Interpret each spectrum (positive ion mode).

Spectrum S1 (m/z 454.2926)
83.0856 3
85.1016 6 "C6H13+"
95.0853 4 "C7H11+"
109.1015 5 "C8H13+"
155.0102 5 "C3H8O5P+"
223.8420 3
282.2805 8
313.2735 100 "C19H37O3+ (loss of C2H8NO4P)"
351.2863 14
367.2817 53
413.2624 3
422.3004 4
Which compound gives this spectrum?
[M+H]+ of LPE 16:0, C21H44NO7P (rule-based lipid annotation). Observed at 4.8 min.

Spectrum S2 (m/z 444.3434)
97.0760 2
115.0866 100 "C5H11N2O+"
116.0706 40 "C5H10NO2+"
127.0866 7 "C6H11N2O+"
133.0972 27 "C5H13N2O2+"
155.0815 3
172.1079 16 "C7H14N3O2+"
190.1186 5 "C7H16N3O3+"
237.2215 3
266.2476 2
312.2534 3
426.3318 4 "C23H44N3O4+ (loss of H2O)"
444.3429 35 "C23H46N3O5+ (precursor)"
Annotation?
Ion C23H46N3O5+, likely [M+H]+ of C23H45N3O5; structure open. Observed at 4.3 min.
Ranked candidates for C23H45N3O5 [M+H]+: CCCCCCCCCCCCCC(O)CC(=O)NCC(=O)NC(CCCN)C(=O)O (in silico) (21%); none of these (79%)

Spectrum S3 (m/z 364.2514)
79.0544 5 "C6H7+"
81.0699 6 "C6H9+"
93.0698 7 "C7H9+"
95.0856 5 "C7H11+"
97.1013 5 "C7H13+"
105.9957 14 "C2H4NO2S+"
107.0854 7 "C8H11+"
121.1012 7 "C9H13+"
124.0062 100 "C2H6NO3S+"
135.1167 6 "C10H15+"
150.0222 6 "C4H8NO3S+"
164.0376 8 "C5H10NO3S+"
346.2407 26 "C18H36NO3S+ (loss of H2O)"
364.2507 30 "C18H38NO4S+ (precursor)"
Which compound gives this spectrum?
Formula only (level 4): C18H37NO4S, [M+H]+. Observed at 4.6 min.

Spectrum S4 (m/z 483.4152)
81.0700 2 "C6H9+"
83.0857 1
88.0757 3 "C4H10NO+"
95.0855 2 "C7H11+"
97.1011 1
109.1014 1
112.0756 6 "C6H10NO+"
114.0548 2
116.0705 39 "C5H10NO2+"
158.0811 16 "C7H12NO3+"
406.3313 8 "C25H44NO3+ (loss of C3H11NO)"
424.3417 19 "C25H46NO4+ (loss of C3H9N)"
483.4153 100 "C28H55N2O4+ (precursor)"
Annotation?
Tentative composition C28H55N2O4+. Observed at 5.0 min.

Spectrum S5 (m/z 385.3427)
84.0809 100 "C5H10N+"
112.0504 3
129.1020 3
130.0861 10 "C6H12NO2+"
147.1129 5 "C6H15N2O2+"
322.3100 11 "C21H40NO+ (loss of CH5NO2)"
385.3426 25 "C22H45N2O3+ (precursor)"
What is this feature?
Ion C22H45N2O3+, likely [M+H]+ of C22H44N2O3; structure open. Observed at 4.8 min.
Ranked candidates for C22H44N2O3 [M+H]+: 2-amino-6-(hexadecanoylamino)hexanoic acid, CCCCCCCCCCCCCCCC(=O)NCCCCC(N)C(=O)O (18%); Lys-C16:0, CCCCCCCCCCCCCCCC(=O)NC(CCCCN)C(=O)O (12%); none of these (70%)

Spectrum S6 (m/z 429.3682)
84.0808 26 "C5H10N+"
111.0915 2
112.0754 4
116.0629 3
116.0705 25 "C5H10NO2+"
129.1021 100 "C6H13N2O+"
147.1128 13 "C6H15N2O2+"
155.0818 4 "C7H11N2O2+"
158.0807 3
375.3372 3
393.3468 4
398.3271 3
411.3588 10 "C24H47N2O3+ (loss of H2O)"
429.3680 53 "C24H49N2O4+ (precursor)"
Identity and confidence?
Ion C24H49N2O4+, likely [M+H]+ of C24H48N2O4; structure open. Likely class: Carboxylic acids and derivatives. Observed at 4.8 min.
Ranked candidates for C24H48N2O4 [M+H]+: CCCCCCCCCCCCCCCC(O)CC(=O)NC(CCCCN)C(=O)O (in silico) (17%); CCCCCCCCCCCCCCCCC(O)CC(=O)NC(CCCN)C(=O)O (in silico) (4%); none of these (79%)

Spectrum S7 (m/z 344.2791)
81.0699 20 "C6H9+"
95.0854 14 "C7H11+"
99.0803 14 "C6H11O+"
121.1018 12 "C9H13+"
135.1169 17 "C10H15+"
145.1009 16 "C11H13+ (loss of C8H25NO4)"
149.1330 9 "C11H17+ (loss of C8H21NO4)"
159.1169 10 "C12H15+ (loss of C7H23NO4)"
171.1173 11 "C13H15+ (loss of C6H23NO4)"
187.1476 11 "C14H19+ (loss of C5H19NO4)"
205.1587 9
259.2054 22 "C18H27O+ (loss of CH11NO3)"
277.2161 100 "C18H29O2+ (loss of CH9NO2)"
295.2266 78 "C18H31O3+ (loss of CH7NO)"
Which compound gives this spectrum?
Ion formula C19H38NO4+; adduct and structure open. Observed at 4.3 min.

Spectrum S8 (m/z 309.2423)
79.0545 4 "C6H7+"
81.0699 9 "C6H9+"
93.0699 8 "C7H9+"
95.0854 7 "C7H11+"
99.0803 5 "C6H11O+"
107.0854 7 "C8H11+"
109.1012 4 "C8H13+"
121.1009 4 "C9H13+ (loss of C10H20O3)"
135.1173 3 "C10H15+ (loss of C9H18O3)"
165.1271 5 "C11H17O+ (loss of C8H16O2)"
193.1583 4 "C13H21O+ (loss of C6H12O2)"
235.1695 12 "C15H23O2+ (loss of C4H10O)"
291.2317 28 "C19H31O2+ (loss of H2O)"
309.2421 100 "C19H33O3+ (precursor)"
Which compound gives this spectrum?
Ion formula C19H33O3+; adduct and structure open. Observed at 5.0 min.

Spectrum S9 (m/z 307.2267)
81.0700 7 "C6H9+"
95.0855 7 "C7H11+"
99.0805 5
105.0698 6 "C8H9+"
107.0856 6 "C8H11+"
109.0647 20 "C7H9O+ (loss of C12H22O2)"
119.0854 6 "C9H11+ (loss of C10H20O3)"
165.1273 100 "C11H17O+ (loss of C8H14O2)"
177.1274 8 "C12H17O+ (loss of C7H14O2)"
191.1429 6 "C13H19O+ (loss of C6H12O2)"
251.1639 9 "C15H23O3+ (loss of C4H8)"
261.2213 14 "C18H29O+ (loss of CH2O2)"
289.2160 42 "C19H29O2+ (loss of H2O)"
307.2265 81 "C19H31O3+ (precursor)"
What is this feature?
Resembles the [M+H-H2O]+ spectrum of FA 18:3;O (m/z 277.2162); the precursor differs by +CH2O. Ion formula C19H31O3+. The link is tentative. Observed at 4.9 min.

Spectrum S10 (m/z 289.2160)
90.9766 14
93.0698 11 "C7H9+ (loss of C12H20O2)"
95.0855 10 "C7H11+ (loss of C12H18O2)"
105.0699 19 "C8H9+ (loss of C11H20O2)"
107.0856 15 "C8H11+ (loss of C11H18O2)"
119.0855 20 "C9H11+ (loss of C10H18O2)"
121.0647 15 "C8H9O+ (loss of C11H20O)"
133.1009 12 "C10H13+ (loss of C9H16O2)"
135.0803 11 "C9H11O+ (loss of C10H18O)"
161.1323 11 "C12H17+ (loss of C7H12O2)"
163.1115 14 "C11H15O+ (loss of C8H14O)"
177.1272 24 "C12H17O+ (loss of C7H12O)"
261.2212 33 "C18H29O+ (loss of CO)"
289.2160 100 "C19H29O2+ (precursor)"
Best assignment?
Ion formula C19H29O2+; adduct and structure open. Observed at 4.9 min.

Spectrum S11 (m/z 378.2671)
81.0700 7 "C6H9+"
83.0856 5 "C6H11+"
93.0699 7 "C7H9+"
95.0855 7 "C7H11+"
105.9957 15 "C2H4NO2S+"
107.0854 7 "C8H11+"
121.1011 7 "C9H13+"
124.0062 100 "C2H6NO3S+"
135.1166 6 "C10H15+"
150.0218 6 "C4H8NO3S+"
164.0375 9 "C5H10NO3S+"
278.2842 5 "C19H36N+ (loss of H4O4S)"
360.2565 27 "C19H38NO3S+ (loss of H2O)"
378.2670 26 "C19H40NO4S+ (precursor)"
What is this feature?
Tentative composition C19H40NO4S+. Observed at 4.7 min.

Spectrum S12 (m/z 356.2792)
81.0700 6 "C6H9+"
95.0854 5 "C7H11+"
99.0803 10 "C6H11O+"
109.0647 6 "C7H9O+"
139.1115 3
165.1272 30 "C11H17O+ (loss of C9H21NO3)"
177.1269 4
181.1584 10 "C12H21O+ (loss of C8H17NO3)"
251.1643 5
261.2211 14 "C18H29O+ (loss of C2H9NO3)"
271.2055 3
279.2317 5 "C18H31O2+ (loss of C2H7NO2)"
289.2160 48 "C19H29O2+ (loss of CH9NO2)"
307.2265 100 "C19H31O3+ (loss of CH7NO)"
Best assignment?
Ion formula C20H38NO4+; adduct and structure open. Observed at 4.9 min.

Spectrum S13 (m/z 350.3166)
95.0604 100 "C5H7N2+"
112.0869 74 "C5H10N3+"
332.3062 3
350.3167 100 "C21H40N3O+ (precursor)"
What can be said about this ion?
Ion C21H40N3O+, likely [M+H]+ of C21H39N3O; structure open. Observed at 4.9 min.

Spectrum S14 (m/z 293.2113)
79.0544 24 "C6H7+"
81.0699 18 "C6H9+"
91.0542 16 "C7H7+"
93.0699 18 "C7H9+"
97.0648 44 "C6H9O+ (loss of C12H20O2)"
99.0805 19 "C6H11O+ (loss of C12H18O2)"
107.0855 17 "C8H11+ (loss of C10H18O3)"
119.0855 15 "C9H11+ (loss of C9H18O3)"
133.1012 16 "C10H13+ (loss of C8H16O3)"
145.1010 26 "C11H13+ (loss of C7H16O3)"
159.1166 25 "C12H15+ (loss of C6H14O3)"
177.1273 100 "C12H17O+ (loss of C6H12O2)"
275.2003 20 "C18H27O2+ (loss of H2O)"
293.2127 21 "C18H29O3+ (precursor)"
Best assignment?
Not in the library, but it fragments like FA 18:3;O offset by -2.0157 = -H2. That gives C18H28O3 ([M+H]+). Treat the relationship as a lead only. Observed at 4.9 min.

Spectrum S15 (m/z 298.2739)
81.0698 7 "C6H9+"
83.0857 4
95.0854 10 "C7H11+"
97.1011 4 "C7H13+"
109.1011 6 "C8H13+ (loss of C10H23NO2)"
160.1335 3
252.2684 100 "C17H34N+ (loss of CH2O2)"
298.2744 21 "C18H36NO2+ (precursor)"
Which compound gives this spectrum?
Ion C18H36NO2+, likely [M+H]+ of C18H35NO2; structure open. Observed at 4.6 min.
Ranked candidates for C18H35NO2 [M+H]+: 2-aminooctadec-9-enoic acid, CCCCCCCCC=CCCCCCCC(N)C(=O)O (41%); 6-dodecylpiperidine-2-carboxylic acid, CCCCCCCCCCCCC1CCCC(C(=O)O)N1 (6%); none of these (53%)

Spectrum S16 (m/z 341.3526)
85.1011 2
86.0965 92 "C5H12N+"
95.0854 3
103.1229 9 "C5H15N2+"
109.1009 2
239.2375 3
256.2626 2
324.3257 28 "C21H42NO+ (loss of NH3)"
341.3524 100 "C21H45N2O+ (precursor)"
Annotation?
Ion C21H45N2O+, likely [M+H]+ of C21H44N2O; structure open. Observed at 4.9 min.
Ranked candidates for C21H44N2O [M+H]+: N-(5-aminopentyl)hexadecanamide, CCCCCCCCCCCCCCCC(=O)NCCCCCN (in silico) (11%); none of these (89%)

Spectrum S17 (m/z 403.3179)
83.0855 3
85.0762 12 "C4H9N2+"
86.0602 7 "C4H8NO+"
102.0549 3
113.0708 17 "C5H9N2O+"
114.0550 18 "C5H8NO2+"
131.0815 100 "C5H11N2O2+"
132.0657 4
173.0926 3
336.0758 3
349.2852 4 "C21H37N2O2+ (loss of 3 H2O)"
358.2677 3
367.2965 14 "C21H39N2O3+ (loss of 2 H2O)"
385.3060 22 "C21H41N2O4+ (loss of H2O)"
Best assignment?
Ion C21H43N2O5+, likely [M+H]+ of C21H42N2O5; structure open. Likely class: Carboxylic acids and derivatives. Observed at 4.3 min.

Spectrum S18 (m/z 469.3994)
81.0700 2 "C6H9+"
88.0756 2 "C4H10NO+"
95.0855 2 "C7H11+"
109.1014 1
112.0755 4 "C6H10NO+"
114.0551 1
116.0706 38 "C5H10NO2+"
158.0811 15 "C7H12NO3+"
346.3110 1
382.2604 1
392.3154 8 "C24H42NO3+ (loss of C3H11NO)"
410.3261 17 "C24H44NO4+ (loss of C3H9N)"
410.3797 1
469.3995 100 "C27H53N2O4+ (precursor)"
What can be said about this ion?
Formula C27H52N2O4 ([M+H]+), rings plus double bonds: 3. No structure assigned. Observed at 4.7 min.

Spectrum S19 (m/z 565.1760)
107.0491 8 "C7H7O+"
314.0809 8 "C20H12NO3+"
397.1335 6 "C28H17N2O+ (loss of C8H8O4)"
398.1423 8
401.1281 10 "C27H17N2O2+ (loss of C9H8O3)"
402.1350 3
403.1434 6 "C27H19N2O2+ (loss of C9H6O3)"
413.1314 3
414.1356 5
425.1267 6 "C29H17N2O2+ (loss of C7H8O3)"
459.1338 3
491.1751 25 "C34H23N2O2+ (loss of C2H2O3)"
519.1704 35 "C35H23N2O3+ (loss of CH2O2)"
547.1650 100 "C36H23N2O4+ (loss of H2O)"
Which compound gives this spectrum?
Ion C36H25N2O5+, likely [M+H]+ of C36H24N2O5; structure open. Likely class: Indoles and derivatives. Observed at 4.2 min.
Ranked candidates for C36H24N2O5 [M+H]+: O=C1C(=Cc2ccc(O)cc2)c2[nH]c3ccccc3c2C1=C1C(=O)C(O)(Cc2ccc(O)cc2)c2[nH]c3ccccc3c21 (24%); O=C1C(=Cc2ccc(O)cc2)c2[nH]c3ccccc3c2C1=C1C(=O)C(O)(C(O)c2ccccc2)c2[nH]c3ccccc3c21 (in silico) (6%); none of these (70%)

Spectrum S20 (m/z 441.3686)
97.0760 3
115.0865 100 "C5H11N2O+"
116.0705 10 "C5H10NO2+"
133.0969 3
141.0656 3
387.3363 3
405.3471 9 "C25H45N2O2+ (loss of 2 H2O)"
423.3580 11 "C25H47N2O3+ (loss of H2O)"
424.3415 2
441.3687 8 "C25H49N2O4+ (precursor)"
Annotation?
Ion C25H49N2O4+, likely [M+H]+ of C25H48N2O4; structure open. Observed at 4.8 min.

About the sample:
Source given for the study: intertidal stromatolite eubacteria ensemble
Acquired on: Q Exactive
Preparation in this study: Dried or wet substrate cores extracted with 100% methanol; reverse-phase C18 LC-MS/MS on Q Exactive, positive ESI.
Sample metadata: core depth: middle; setting: Middle of pool; method: C18 reverse phase, positive ESI, Q Exactive; material: stromatolite substrate core; extract: methanol (100%); time: day 2
Project: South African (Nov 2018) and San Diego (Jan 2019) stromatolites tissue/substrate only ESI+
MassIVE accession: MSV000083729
